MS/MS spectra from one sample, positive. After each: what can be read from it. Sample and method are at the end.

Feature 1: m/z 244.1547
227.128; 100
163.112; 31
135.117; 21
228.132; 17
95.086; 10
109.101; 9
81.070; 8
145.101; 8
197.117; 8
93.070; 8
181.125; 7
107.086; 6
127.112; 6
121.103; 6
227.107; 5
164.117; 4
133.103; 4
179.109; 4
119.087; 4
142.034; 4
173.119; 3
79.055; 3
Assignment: Ion C12H22NO4+, likely [M+NH4]+ of C12H18O4; structure open. RT 3.4 min.

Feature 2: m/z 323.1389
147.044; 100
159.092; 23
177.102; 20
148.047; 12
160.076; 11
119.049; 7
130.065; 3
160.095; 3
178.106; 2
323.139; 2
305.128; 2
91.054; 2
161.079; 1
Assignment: Best structure, with high confidence: N-(p-Coumaroyl) serotonin, O=C(C=Cc1ccc(O)cc1)NCCc1c[nH]c2ccc(O)cc12 (C19H18N2O3, [M+H]+). Likely class: Indoles and derivatives. RT 3.1 min.
Candidates for C19H18N2O3 [M+H]+, with the chance of each: N-(p-Coumaroyl) serotonin, O=C(C=Cc1ccc(O)cc1)NCCc1c[nH]c2ccc(O)cc12: 0.93; not listed: 0.07

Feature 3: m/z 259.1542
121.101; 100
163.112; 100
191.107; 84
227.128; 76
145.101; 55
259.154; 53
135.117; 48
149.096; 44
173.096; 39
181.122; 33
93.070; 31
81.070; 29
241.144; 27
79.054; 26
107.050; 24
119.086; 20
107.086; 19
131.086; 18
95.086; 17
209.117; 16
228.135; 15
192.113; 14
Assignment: Ion C13H23O5+, likely [M+H]+ of C13H22O5; structure open. RT 3.5 min.

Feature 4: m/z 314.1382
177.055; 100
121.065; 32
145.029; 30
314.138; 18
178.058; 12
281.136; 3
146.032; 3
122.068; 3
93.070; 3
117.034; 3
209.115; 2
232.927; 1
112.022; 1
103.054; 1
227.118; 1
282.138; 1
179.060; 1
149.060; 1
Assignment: Neutral formula C18H19NO4 ([M+H]+); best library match feruloyltyramine, SMILES c1(C=CC(=O)NCCc2ccc(O)cc2)ccc(O)c(OC)c1. Compound class: Benzenoids / Phenols. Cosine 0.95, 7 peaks. RT 3.2 min.

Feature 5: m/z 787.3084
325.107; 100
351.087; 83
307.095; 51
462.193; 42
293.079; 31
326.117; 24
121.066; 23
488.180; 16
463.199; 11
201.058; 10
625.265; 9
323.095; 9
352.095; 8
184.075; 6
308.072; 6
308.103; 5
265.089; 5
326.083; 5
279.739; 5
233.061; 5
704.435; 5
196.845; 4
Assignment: Ion C42H47N2O13+, likely [M+H]+ of C42H46N2O13; structure open. Likely class: 2-arylbenzofuran flavonoids. RT 3.4 min.

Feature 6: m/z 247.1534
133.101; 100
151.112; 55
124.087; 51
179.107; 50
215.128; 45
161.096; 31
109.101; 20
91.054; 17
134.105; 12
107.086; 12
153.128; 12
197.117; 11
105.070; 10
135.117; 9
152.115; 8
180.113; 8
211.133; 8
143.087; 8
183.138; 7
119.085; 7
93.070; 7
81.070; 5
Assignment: Ion C12H23O5+, likely [M+H]+ of C12H22O5; structure open. RT 3.4 min.
Candidates for C12H22O5 [M+H]+, with the chance of each: COC(=O)CC(O)CCCCCCCC(=O)O (in silico): 0.06; 3-hydroxydodecanedioic acid, O=C(O)CCCCCCCCC(O)CC(=O)O: 0.05; not listed: 0.89

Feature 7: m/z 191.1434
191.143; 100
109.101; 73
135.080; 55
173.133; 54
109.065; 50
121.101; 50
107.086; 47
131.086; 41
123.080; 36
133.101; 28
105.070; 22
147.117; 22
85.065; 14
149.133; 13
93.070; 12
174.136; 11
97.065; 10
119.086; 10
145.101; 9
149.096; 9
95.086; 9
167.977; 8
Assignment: Ion formula C13H19O+; adduct and structure open. RT 3.2 min.

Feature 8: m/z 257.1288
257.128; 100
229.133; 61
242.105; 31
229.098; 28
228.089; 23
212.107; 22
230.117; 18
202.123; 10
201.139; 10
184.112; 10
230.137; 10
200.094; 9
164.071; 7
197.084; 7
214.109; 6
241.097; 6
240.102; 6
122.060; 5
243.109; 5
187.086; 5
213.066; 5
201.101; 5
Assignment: Ion formula C15H17N2O2+; adduct and structure open. RT 3.2 min.

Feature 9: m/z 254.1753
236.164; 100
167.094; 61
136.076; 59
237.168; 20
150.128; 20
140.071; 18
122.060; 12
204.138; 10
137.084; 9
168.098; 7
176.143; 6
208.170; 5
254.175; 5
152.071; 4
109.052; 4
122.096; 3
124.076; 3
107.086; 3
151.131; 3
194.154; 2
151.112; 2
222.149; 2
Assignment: Ion C14H24NO3+, likely [M+H]+ of C14H23NO3; structure open. RT 3.4 min.

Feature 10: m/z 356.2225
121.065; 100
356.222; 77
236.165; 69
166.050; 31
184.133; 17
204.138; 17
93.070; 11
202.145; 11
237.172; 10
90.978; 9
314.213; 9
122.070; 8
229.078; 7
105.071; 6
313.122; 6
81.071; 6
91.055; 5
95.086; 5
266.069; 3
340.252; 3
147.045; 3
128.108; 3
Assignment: Ion formula C22H30NO3+; adduct and structure open. RT 3.3 min.

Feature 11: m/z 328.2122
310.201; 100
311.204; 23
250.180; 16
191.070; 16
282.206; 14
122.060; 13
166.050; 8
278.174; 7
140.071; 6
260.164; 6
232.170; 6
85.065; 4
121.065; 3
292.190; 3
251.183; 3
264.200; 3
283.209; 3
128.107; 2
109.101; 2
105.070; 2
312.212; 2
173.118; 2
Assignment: Ion formula C17H30NO5+; adduct and structure open. RT 3.3 min.

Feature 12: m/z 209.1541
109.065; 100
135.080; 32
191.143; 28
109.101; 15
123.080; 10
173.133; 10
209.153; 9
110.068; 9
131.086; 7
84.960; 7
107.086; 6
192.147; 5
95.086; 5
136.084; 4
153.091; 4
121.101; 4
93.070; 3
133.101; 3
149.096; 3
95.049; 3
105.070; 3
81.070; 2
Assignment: Ion C13H21O2+, likely [M+H]+ of C13H20O2; structure open. RT 3.2 min.

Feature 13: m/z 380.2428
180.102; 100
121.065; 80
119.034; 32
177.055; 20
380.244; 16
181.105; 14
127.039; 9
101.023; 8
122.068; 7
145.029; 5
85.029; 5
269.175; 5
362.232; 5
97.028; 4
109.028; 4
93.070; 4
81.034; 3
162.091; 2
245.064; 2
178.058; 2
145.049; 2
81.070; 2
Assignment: Tentative composition C21H34NO5+. RT 3.2 min.

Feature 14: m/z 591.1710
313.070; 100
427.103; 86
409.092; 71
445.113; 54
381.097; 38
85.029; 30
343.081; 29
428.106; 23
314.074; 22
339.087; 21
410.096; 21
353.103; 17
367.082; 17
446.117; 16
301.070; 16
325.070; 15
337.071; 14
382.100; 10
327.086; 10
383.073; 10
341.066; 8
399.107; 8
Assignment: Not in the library, but it fragments like Cassiaoccidentalin A (CC1OC(c2c(O)cc3oc(-c4ccc(O)cc4)cc(=O)c3c2O)C(OC2OC(C)C(O)C(O)C2O)C(=O)C1O) offset by +30.0106 = +CH2O. That gives C28H30O14 ([M+H]+). The link is tentative. RT 3.1 min.

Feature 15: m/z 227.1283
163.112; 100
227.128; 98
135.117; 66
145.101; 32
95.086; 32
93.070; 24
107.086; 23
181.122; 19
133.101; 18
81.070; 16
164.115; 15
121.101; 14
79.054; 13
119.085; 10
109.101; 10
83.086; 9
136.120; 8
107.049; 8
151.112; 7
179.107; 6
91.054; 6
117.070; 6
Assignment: Ion formula C12H19O4+; adduct and structure open. RT 3.4 min.

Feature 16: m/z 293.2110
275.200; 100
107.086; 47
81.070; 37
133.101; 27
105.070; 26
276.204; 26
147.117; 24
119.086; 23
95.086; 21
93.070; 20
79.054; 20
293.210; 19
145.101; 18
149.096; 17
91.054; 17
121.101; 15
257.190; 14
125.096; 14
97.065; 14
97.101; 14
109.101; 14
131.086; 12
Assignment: Ion formula C18H29O3+; adduct and structure open. Likely class: Fatty Acyls. RT 3.6 min.

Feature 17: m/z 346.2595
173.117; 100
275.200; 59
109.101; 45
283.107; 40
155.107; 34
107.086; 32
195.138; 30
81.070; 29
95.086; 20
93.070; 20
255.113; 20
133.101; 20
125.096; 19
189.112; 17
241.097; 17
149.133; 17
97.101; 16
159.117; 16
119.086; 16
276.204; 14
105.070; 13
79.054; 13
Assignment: Ion C18H36NO5+, likely [M+NH4]+ of C18H32O5; structure open. Likely class: Fatty Acyls. RT 3.6 min.

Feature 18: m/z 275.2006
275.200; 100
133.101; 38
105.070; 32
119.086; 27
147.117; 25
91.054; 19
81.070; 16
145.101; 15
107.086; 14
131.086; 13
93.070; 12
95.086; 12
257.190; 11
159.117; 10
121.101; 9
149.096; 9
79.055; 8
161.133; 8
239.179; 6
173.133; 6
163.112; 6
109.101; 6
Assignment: Ion formula C18H27O2+; adduct and structure open. Likely class: Fatty Acyls. May be an in-source fragment of scan 16. RT 3.6 min.

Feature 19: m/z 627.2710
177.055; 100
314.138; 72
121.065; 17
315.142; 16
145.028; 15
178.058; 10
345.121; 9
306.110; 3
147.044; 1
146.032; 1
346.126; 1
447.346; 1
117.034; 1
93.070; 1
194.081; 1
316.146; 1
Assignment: Ion formula C36H39N2O8+; adduct and structure open. Likely class: Phenols. RT 3.1 min.

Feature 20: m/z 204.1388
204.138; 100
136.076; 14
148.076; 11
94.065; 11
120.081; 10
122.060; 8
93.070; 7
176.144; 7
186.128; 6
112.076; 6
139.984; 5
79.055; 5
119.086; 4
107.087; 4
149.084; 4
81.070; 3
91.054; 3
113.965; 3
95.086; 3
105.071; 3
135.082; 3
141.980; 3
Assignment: Tentative composition C13H18NO+. This ion alone may not settle the call. RT 3.5 min.

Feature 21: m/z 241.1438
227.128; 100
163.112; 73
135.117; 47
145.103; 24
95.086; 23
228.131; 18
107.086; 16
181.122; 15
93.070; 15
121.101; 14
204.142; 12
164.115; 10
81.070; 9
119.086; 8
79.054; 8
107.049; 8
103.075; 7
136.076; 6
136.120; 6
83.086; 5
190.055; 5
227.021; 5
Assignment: Ion C13H21O4+, likely [M+H]+ of C13H20O4; structure open. RT 3.5 min.

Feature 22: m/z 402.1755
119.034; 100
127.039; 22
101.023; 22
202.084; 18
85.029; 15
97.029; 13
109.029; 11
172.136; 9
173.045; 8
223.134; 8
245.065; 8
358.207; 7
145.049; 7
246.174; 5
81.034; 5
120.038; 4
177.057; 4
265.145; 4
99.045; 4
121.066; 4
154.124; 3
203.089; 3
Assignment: Ion C18H28NO9+, likely [M+NH4]+ of C18H24O9; structure open. RT 3.2 min.
Candidates for C18H24O9 [M+NH4]+, with the chance of each: COC(=O)CC(=O)OCC1OC(OCCc2ccccc2)C(O)C(O)C1O (in silico): 0.19; not listed: 0.81

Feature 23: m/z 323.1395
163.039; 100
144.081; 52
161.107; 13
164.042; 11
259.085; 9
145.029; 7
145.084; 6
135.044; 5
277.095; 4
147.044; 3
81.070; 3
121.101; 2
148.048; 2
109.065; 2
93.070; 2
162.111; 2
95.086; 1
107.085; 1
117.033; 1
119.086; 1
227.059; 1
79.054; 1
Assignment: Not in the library, but it fragments like N-Caffeoyltryptophan (O=C(C=Cc1ccc(O)c(O)c1)NC(Cc1c[nH]c2ccccc12)C(=O)O) offset by -43.9898 = -CO2. Ion C19H19N2O3+, neutral C19H18N2O3. Treat the relationship as a lead only. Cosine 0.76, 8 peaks. RT 3.5 min.

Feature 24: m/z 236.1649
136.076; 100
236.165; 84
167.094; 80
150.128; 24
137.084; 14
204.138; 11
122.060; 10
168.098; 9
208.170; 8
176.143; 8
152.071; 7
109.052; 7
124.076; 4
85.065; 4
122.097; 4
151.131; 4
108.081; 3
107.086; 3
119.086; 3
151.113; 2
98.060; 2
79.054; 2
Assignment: Ion formula C14H22NO2+; adduct and structure open. RT 3.4 min.

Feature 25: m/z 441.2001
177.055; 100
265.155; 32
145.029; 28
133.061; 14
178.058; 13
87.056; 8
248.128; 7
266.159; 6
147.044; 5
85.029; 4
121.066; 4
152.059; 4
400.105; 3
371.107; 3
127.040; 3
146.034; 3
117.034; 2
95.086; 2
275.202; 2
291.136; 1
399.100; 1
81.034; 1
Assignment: Level 3: C24H28N2O6 | [M+H]+ | Diferuloyl putrescine or isomer | COc1cc(C=CC(=O)NCCCCNC(=O)C=Cc2ccc(O)c(OC)c2)ccc1O. (Benzenoids / Phenols). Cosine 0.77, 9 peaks. RT 3.1 min.

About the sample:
Organism: Zea mays with Bacillus subtilis
Mass spectrometer: Q-Exactive
Preparation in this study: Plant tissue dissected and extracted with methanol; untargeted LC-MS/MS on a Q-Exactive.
Material: corn plant tissue
Treatment: Bacillus subtilis inoculation
Extract: methanol
Study: Corn-Bacillus Interaction V
